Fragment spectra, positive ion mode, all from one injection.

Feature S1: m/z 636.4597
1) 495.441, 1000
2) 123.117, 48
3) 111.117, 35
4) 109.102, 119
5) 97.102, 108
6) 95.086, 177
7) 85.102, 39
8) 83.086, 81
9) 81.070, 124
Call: Fragments are those of a phosphatidylethanolamine. Mass fits PE 28:0, C33H66NO8P, as [M+H]+. Sum composition; the individual chains are not resolved. Retention 8.2 min.
Annotated peaks: 495.441 = C31H59O4+; 123.117 = C9H15+; 109.102 = C8H13+; 97.102 = C7H13+; 95.086 = C7H11+; 83.086 = C6H11+; 81.070 = C6H9+

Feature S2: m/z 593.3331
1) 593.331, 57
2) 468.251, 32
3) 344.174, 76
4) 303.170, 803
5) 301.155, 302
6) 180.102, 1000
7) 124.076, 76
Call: Ion C33H45N4O6+, likely [M+H]+ of C33H44N4O6; structure open. Retention 5.5 min.
Annotated peaks: 593.331 = C33H45N4O6+ precursor; 303.170 = C17H23N2O3+; 301.155 = C17H21N2O3+; 180.102 = C10H14NO2+; 124.076 = C7H10NO+
Candidates for C33H44N4O6 [M+H]+, with the chance of each: 0.47 Urobilinogen, CCC1=C(C)C(Cc2[nH]c(Cc3[nH]c(CC4NC(=O)C(C)=C4CC)c(C)c3CCC(=O)O)c(CCC(=O)O)c2C)NC1=O; 0.14 CCC1=C(C)C(Cc2[nH]c(Cc3[nH]c(CC4NC(=O)C(CC)=C4C)c(C)c3CCC(=O)O)c(CCC(=O)O)c2C)NC1=O; 0.39 not listed

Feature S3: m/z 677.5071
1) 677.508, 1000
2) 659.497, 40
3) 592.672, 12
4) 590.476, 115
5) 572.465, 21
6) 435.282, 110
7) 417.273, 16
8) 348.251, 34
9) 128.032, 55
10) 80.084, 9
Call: Ion C37H70N2NaO7+, likely [M+Na]+ of C37H70N2O7; structure open. Class: Carboxylic acids and derivatives. Retention 9.1 min.
Annotated peaks: 677.508 = C37H70N2NaO7+ precursor; 659.497 = C37H68N2NaO6+ loss of H2O; 590.476 = C34H65NNaO5+ loss of C3H5NO2; 572.465 = C34H63NNaO4+; 417.273 = C22H38N2NaO4+; 348.251 = C19H35NNaO3+; 128.032 = C3H7NNaO3+
Candidates for C37H70N2O7 [M+Na]+, with the chance of each: 0.48 CC(C)CCCCCCCCCCCC(=O)OC(CCCCCCCCCCCC(C)C)CC(=O)NCC(=O)NC(CO)C(=O)O; 0.07 NAGlySer 15:0/17:0, CCCCCCCCCCCCCCC(=O)OC(CCCCCCCC)CCCCCCCC(=O)NCC(=O)NC(CO)C(=O)O; 0.05 CCCC(C)CCCCCCCCCC(CC(=O)NCC(=O)NC(CO)C(=O)O)OC(=O)CCCCCCCCCCCC(C)C; 0.40 not listed

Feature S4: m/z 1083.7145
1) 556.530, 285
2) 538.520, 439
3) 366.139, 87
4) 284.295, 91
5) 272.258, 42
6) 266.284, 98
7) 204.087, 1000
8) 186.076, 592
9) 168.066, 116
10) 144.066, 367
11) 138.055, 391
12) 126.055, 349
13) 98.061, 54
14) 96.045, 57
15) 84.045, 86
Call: The ion is C54H103N2O19+. Retention 8.1 min.
Annotated peaks: 366.139 = C14H24NO10+; 284.295 = C18H38NO+; 272.258 = C16H34NO2+; 204.087 = C8H14NO5+; 186.076 = C8H12NO4+; 168.066 = C8H10NO3+; 144.066 = C6H10NO3+; 138.055 = C7H8NO2+; 126.055 = C6H8NO2+; 98.061 = C5H8NO+; 96.045 = C5H6NO+; 84.045 = C4H6NO+

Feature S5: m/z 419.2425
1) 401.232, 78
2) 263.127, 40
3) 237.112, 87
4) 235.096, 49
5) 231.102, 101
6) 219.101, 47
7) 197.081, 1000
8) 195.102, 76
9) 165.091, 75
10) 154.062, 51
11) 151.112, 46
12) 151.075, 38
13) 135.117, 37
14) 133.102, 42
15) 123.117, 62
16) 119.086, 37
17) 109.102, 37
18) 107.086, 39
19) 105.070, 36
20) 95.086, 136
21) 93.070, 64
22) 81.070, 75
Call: The ion is C24H35O6+. Class: Prenol lipids. Retention 6.5 min.
Annotated peaks: 401.232 = C24H33O5+ loss of H2O; 237.112 = C13H17O4+; 235.096 = C13H15O4+; 231.102 = C14H15O3+; 219.101 = C13H15O3+; 197.081 = C10H13O4+; 195.102 = C11H15O3+; 165.091 = C10H13O2+; 151.112 = C10H15O+; 133.102 = C10H13+; 123.117 = C9H15+; 95.086 = C7H11+; 93.070 = C7H9+; 81.070 = C6H9+

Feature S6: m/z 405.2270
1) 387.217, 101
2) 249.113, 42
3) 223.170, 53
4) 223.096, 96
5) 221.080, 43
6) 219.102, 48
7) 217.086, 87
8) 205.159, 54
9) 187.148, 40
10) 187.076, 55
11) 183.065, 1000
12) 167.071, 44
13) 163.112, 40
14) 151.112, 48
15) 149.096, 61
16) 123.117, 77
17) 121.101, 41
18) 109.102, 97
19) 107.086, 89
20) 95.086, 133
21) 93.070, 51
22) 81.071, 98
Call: The ion is C23H33O6+. Retention 6.1 min.
Annotated peaks: 387.217 = C23H31O5+ loss of H2O; 249.113 = C14H17O4+; 223.170 = C14H23O2+; 223.096 = C12H15O4+; 219.102 = C13H15O3+; 217.086 = C13H13O3+; 205.159 = C14H21O+; 187.148 = C14H19+; 187.076 = C12H11O2+; 183.065 = C9H11O4+; 167.071 = C9H11O3+; 151.112 = C10H15O+; 149.096 = C10H13O+; 123.117 = C9H15+; 121.101 = C9H13+; 109.102 = C8H13+; 107.086 = C8H11+; 95.086 = C7H11+; 93.070 = C7H9+; 81.071 = C6H9+

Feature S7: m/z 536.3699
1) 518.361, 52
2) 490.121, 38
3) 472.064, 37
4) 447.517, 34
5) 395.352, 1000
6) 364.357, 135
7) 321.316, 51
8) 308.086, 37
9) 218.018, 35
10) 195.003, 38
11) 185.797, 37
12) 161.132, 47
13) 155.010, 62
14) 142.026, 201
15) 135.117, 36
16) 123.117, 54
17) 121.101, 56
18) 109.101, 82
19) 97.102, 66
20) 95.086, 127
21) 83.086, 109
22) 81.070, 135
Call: Level 3: LPE 22:1 | C27H54NO7P | [M+H]+. The chain is known only by its carbons and double bonds. Retention 7.0 min.
Annotated peaks: 518.361 = C27H53NO6P+ loss of H2O; 395.352 = C25H47O3+; 364.357 = C24H46NO+; 321.316 = C22H41O+; 161.132 = C12H17+; 155.010 = C3H8O5P+; 142.026 = C2H9NO4P+; 123.117 = C9H15+; 121.101 = C9H13+; 109.101 = C8H13+; 97.102 = C7H13+; 95.086 = C7H11+; 83.086 = C6H11+; 81.070 = C6H9+

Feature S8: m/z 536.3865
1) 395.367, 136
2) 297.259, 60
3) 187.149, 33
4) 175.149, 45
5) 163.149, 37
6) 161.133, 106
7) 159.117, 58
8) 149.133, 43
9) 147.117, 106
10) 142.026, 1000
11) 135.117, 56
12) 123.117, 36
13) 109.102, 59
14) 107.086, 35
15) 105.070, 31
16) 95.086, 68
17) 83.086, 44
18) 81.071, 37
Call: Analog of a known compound (CCC(CCC(C)C1CCC2C3CC=C4CC(OP(=O)(O)OCCN)CCC4(C)C3CCC12C)C(C)C); mass difference -2.0157, -H2. Formula C31H54NO4P, [M+H]+. Most simply two fewer hydrogens (one more ring or double bond), position undetermined. The link is tentative. Retention 6.8 min.
Annotated peaks: 395.367 = C29H47+; 187.149 = C14H19+; 175.149 = C13H19+; 161.133 = C12H17+; 159.117 = C12H15+; 149.133 = C11H17+; 147.117 = C11H15+; 142.026 = C2H9NO4P+; 135.117 = C10H15+; 123.117 = C9H15+; 109.102 = C8H13+; 107.086 = C8H11+; 105.070 = C8H9+; 95.086 = C7H11+; 83.086 = C6H11+; 81.071 = C6H9+

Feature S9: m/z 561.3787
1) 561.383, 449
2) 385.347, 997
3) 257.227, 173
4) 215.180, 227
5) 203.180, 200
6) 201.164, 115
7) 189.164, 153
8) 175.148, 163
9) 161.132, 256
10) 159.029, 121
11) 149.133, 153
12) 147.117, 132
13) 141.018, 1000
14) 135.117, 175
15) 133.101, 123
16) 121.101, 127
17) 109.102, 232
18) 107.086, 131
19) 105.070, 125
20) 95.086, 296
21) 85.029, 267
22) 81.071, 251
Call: Tentative composition C33H53O7+. Retention 6.0 min.
Annotated peaks: 561.383 = C33H53O7+ precursor; 385.347 = C27H45O+; 257.227 = C19H29+; 215.180 = C16H23+; 203.180 = C15H23+; 201.164 = C15H21+; 189.164 = C14H21+; 175.148 = C13H19+; 161.132 = C12H17+; 159.029 = C6H7O5+; 149.133 = C11H17+; 147.117 = C11H15+; 141.018 = C6H5O4+; 135.117 = C10H15+; 133.101 = C10H13+; 121.101 = C9H13+; 109.102 = C8H13+; 107.086 = C8H11+; 105.070 = C8H9+; 95.086 = C7H11+; 85.029 = C4H5O2+; 81.071 = C6H9+

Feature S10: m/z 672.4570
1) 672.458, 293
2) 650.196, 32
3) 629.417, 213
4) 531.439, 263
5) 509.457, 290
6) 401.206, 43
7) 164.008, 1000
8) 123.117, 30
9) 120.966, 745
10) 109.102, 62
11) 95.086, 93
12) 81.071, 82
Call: [M+Na]+ of PE 29:0, C34H68NO8P. Retention 8.4 min.
Annotated peaks: 672.458 = C34H68NNaO8P+ precursor; 629.417 = C32H63NaO8P+ loss of C2H5N; 531.439 = C32H60NaO4+; 509.457 = C32H61O4+; 401.206 = C18H35NaO6P+; 164.008 = C2H8NNaO4P+; 109.102 = C8H13+; 95.086 = C7H11+; 81.071 = C6H9+

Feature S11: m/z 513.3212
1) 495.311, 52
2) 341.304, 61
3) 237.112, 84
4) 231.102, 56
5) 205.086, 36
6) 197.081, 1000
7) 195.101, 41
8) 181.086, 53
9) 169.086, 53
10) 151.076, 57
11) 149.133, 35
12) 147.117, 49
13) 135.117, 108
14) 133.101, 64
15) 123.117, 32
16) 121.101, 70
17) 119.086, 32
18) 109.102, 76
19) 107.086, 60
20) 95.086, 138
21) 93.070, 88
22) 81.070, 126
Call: Level 4: C31H45O6+. Retention 7.5 min.
Annotated peaks: 495.311 = C31H43O5+ loss of H2O; 237.112 = C13H17O4+; 231.102 = C14H15O3+; 197.081 = C10H13O4+; 195.101 = C11H15O3+; 181.086 = C10H13O3+; 169.086 = C9H13O3+; 151.076 = C9H11O2+; 147.117 = C11H15+; 135.117 = C10H15+; 133.101 = C10H13+; 121.101 = C9H13+; 109.102 = C8H13+; 107.086 = C8H11+; 95.086 = C7H11+; 93.070 = C7H9+; 81.070 = C6H9+

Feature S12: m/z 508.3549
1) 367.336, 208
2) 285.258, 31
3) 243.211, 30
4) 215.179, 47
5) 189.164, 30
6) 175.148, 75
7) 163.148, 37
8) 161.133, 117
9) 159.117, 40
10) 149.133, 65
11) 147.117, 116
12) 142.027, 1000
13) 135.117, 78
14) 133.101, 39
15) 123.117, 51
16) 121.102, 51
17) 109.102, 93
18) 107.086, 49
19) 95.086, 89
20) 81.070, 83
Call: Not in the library, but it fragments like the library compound (CC(C)CCCC(C)C1CCC2C3CC=C4CC(OP(=O)(O)OCCN)CCC4(C)C3CCC12C) offset by -2.0157 = -H2. Likely C29H50NO4P, observed as [M+H]+. Reads as two fewer hydrogens (one more ring or double bond). Retention 6.4 min.
Annotated peaks: 367.336 = C27H43+; 285.258 = C21H33+; 243.211 = C18H27+; 215.179 = C16H23+; 189.164 = C14H21+; 175.148 = C13H19+; 163.148 = C12H19+; 161.133 = C12H17+; 159.117 = C12H15+; 149.133 = C11H17+; 147.117 = C11H15+; 142.027 = C2H9NO4P+; 135.117 = C10H15+; 133.101 = C10H13+; 123.117 = C9H15+; 121.102 = C9H13+; 109.102 = C8H13+; 107.086 = C8H11+; 95.086 = C7H11+; 81.070 = C6H9+

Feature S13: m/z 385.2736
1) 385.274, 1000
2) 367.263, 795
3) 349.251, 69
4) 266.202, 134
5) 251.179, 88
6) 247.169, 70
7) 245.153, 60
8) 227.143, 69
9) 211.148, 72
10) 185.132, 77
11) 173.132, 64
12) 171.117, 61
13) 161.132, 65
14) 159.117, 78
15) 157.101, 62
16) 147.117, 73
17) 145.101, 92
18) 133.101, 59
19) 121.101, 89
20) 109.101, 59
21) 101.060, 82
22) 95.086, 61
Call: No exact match. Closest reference: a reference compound, CC(C=CC(=O)O)C1CCC2C3C(O)CC4CC(O)CCC4(C)C3CCC12C ([M+H-H2O]+ 373.2737), shifted by +12.0000 (+C). Ion formula C25H37O3+. The link is tentative. Retention 5.2 min.
Annotated peaks: 385.274 = C25H37O3+ precursor; 367.263 = C25H35O2+ loss of H2O; 251.179 = C19H23+; 247.169 = C16H23O2+; 227.143 = C16H19O+; 211.148 = C16H19+; 185.132 = C14H17+; 173.132 = C13H17+; 171.117 = C13H15+; 161.132 = C12H17+; 159.117 = C12H15+; 157.101 = C12H13+; 147.117 = C11H15+; 145.101 = C11H13+; 133.101 = C10H13+; 121.101 = C9H13+; 109.101 = C8H13+; 95.086 = C7H11+

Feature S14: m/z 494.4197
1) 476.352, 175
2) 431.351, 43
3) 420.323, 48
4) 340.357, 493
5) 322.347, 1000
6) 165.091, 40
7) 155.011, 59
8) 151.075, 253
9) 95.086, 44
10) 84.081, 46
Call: C30H56NO4+ fits the precursor and fragments; [M+H]+ of C30H55NO4. Structure not assigned. Retention 7.1 min.
Annotated peaks: 340.357 = C22H46NO+; 322.347 = C22H44N+; 151.075 = C9H11O2+; 95.086 = C7H11+; 84.081 = C5H10N+

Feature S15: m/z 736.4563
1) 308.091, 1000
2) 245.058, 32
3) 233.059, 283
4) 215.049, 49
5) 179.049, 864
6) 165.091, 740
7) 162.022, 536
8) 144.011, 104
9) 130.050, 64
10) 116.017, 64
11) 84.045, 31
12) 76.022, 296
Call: The ion is C39H66N3O8S+. Retention 7.2 min.
Annotated peaks: 165.091 = C10H13O2+; 162.022 = C5H8NO3S+; 144.011 = C5H6NO2S+; 130.050 = C5H8NO3+; 116.017 = C4H6NOS+; 76.022 = C2H6NS+

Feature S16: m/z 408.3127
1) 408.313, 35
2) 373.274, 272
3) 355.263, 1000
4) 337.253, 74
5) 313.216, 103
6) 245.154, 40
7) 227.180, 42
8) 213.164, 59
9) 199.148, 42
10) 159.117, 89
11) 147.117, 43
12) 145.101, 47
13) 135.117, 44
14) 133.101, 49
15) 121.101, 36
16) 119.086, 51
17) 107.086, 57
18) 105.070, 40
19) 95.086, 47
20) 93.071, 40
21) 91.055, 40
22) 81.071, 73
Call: The ion is C24H42NO4+. Retention 5.6 min.
Annotated peaks: 408.313 = C24H42NO4+ precursor; 373.274 = C24H37O3+ loss of H2O + NH3; 355.263 = C24H35O2+ loss of 2 H2O + NH3; 337.253 = C24H33O+ loss of H9NO3; 313.216 = C21H29O2+ loss of C3H13NO2; 213.164 = C16H21+; 199.148 = C15H19+; 159.117 = C12H15+; 147.117 = C11H15+; 145.101 = C11H13+; 135.117 = C10H15+; 133.101 = C10H13+; 119.086 = C9H11+; 107.086 = C8H11+; 105.070 = C8H9+; 95.086 = C7H11+; 93.071 = C7H9+; 81.071 = C6H9+
Candidates for C24H38O4 [M+NH4]+, with the chance of each: 0.37 Apocholic acid, CC(CCC(=O)O)C1CCC2=C3CCC4CC(O)CCC4(C)C3CC(O)C21C; 0.07 7alpha-hydroxy-3-oxo-5beta-cholan-24-oate, CC(CCC(=O)O)C1CCC2C3C(O)CC4CC(=O)CCC4(C)C3CCC12C; 0.56 not listed

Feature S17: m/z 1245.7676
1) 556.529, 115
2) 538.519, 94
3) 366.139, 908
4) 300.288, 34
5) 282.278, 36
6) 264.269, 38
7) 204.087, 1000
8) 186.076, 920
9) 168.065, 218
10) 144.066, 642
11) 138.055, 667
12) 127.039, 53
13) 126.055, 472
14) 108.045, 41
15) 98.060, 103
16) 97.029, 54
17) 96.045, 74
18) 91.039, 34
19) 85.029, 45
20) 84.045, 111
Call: The ion is C60H113N2O24+. Retention 7.6 min.
Annotated peaks: 366.139 = C14H24NO10+; 204.087 = C8H14NO5+; 186.076 = C8H12NO4+; 168.065 = C8H10NO3+; 144.066 = C6H10NO3+; 138.055 = C7H8NO2+; 127.039 = C6H7O3+; 126.055 = C6H8NO2+; 108.045 = C6H6NO+; 98.060 = C5H8NO+; 97.029 = C5H5O2+; 96.045 = C5H6NO+; 85.029 = C4H5O2+; 84.045 = C4H6NO+

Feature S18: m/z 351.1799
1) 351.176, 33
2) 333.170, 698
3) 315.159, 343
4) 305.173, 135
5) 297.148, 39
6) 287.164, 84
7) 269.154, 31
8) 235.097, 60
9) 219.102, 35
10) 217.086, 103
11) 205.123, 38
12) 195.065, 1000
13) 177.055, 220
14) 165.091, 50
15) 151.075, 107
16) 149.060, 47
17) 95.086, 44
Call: Ion C19H27O6+, likely [M+H]+ of C19H26O6; structure open. Retention 5.7 min.
Annotated peaks: 333.170 = C19H25O5+ loss of H2O; 315.159 = C19H23O4+ loss of 2 H2O; 287.164 = C18H23O3+ loss of CH2O2 + H2O; 235.097 = C13H15O4+; 217.086 = C13H13O3+; 195.065 = C10H11O4+; 177.055 = C10H9O3+; 165.091 = C10H13O2+; 151.075 = C9H11O2+; 149.060 = C9H9O2+; 95.086 = C7H11+

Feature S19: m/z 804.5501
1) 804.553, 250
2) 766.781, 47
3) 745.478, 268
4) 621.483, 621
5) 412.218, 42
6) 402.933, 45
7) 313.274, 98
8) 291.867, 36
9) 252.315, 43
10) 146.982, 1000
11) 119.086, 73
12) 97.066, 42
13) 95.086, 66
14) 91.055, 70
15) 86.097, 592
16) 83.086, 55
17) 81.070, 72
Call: Ion C44H80NNaO8P+, likely [M+Na]+ of C44H80NO8P; structure open. Class: Glycerophospholipids. Retention 8.8 min.
Annotated peaks: 804.553 = C44H80NNaO8P+ precursor; 745.478 = C41H71NaO8P+ loss of C3H9N; 313.274 = C19H37O3+; 146.982 = C2H5NaO4P+; 119.086 = C9H11+; 97.066 = C6H9O+; 95.086 = C7H11+; 91.055 = C7H7+; 86.097 = C5H12N+; 83.086 = C6H11+; 81.070 = C6H9+

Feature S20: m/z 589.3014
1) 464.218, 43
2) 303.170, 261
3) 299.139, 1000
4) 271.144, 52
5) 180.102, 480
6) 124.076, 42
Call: Ion C33H41N4O6+, likely [M+H]+ of C33H40N4O6; structure open. Class: Tetrapyrroles and derivatives. Retention 6.4 min.
Annotated peaks: 464.218 = C26H30N3O5+; 303.170 = C17H23N2O3+; 299.139 = C17H19N2O3+; 271.144 = C16H19N2O2+; 180.102 = C10H14NO2+; 124.076 = C7H10NO+

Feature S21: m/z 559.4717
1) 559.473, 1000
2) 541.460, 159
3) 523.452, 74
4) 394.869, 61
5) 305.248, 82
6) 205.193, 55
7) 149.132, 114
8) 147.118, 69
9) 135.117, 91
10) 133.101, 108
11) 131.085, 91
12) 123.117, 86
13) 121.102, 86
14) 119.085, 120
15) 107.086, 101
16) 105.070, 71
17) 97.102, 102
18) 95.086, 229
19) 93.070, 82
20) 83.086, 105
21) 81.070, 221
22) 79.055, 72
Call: The ion is C36H63O4+. Class: Fatty Acyls. Retention 8.8 min.
Annotated peaks: 559.473 = C36H63O4+ precursor; 523.452 = C36H59O2+ loss of 2 H2O; 305.248 = C20H33O2+; 149.132 = C11H17+; 135.117 = C10H15+; 133.101 = C10H13+; 131.085 = C10H11+; 123.117 = C9H15+; 121.102 = C9H13+; 119.085 = C9H11+; 107.086 = C8H11+; 105.070 = C8H9+; 97.102 = C7H13+; 95.086 = C7H11+; 93.070 = C7H9+; 83.086 = C6H11+; 81.070 = C6H9+; 79.055 = C6H7+

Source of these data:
Organism: Mus musculus
MS platform: Q Exactive
Study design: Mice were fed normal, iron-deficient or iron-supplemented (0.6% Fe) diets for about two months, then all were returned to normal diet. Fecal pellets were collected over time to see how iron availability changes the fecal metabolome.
Extract: methanol-water (4:1)
Material: feces
Method: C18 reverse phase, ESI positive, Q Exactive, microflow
Time: day 61
Treatment: iron-deficient diet
Health: healthy
Title: 09182020 Mouse diet study microflow
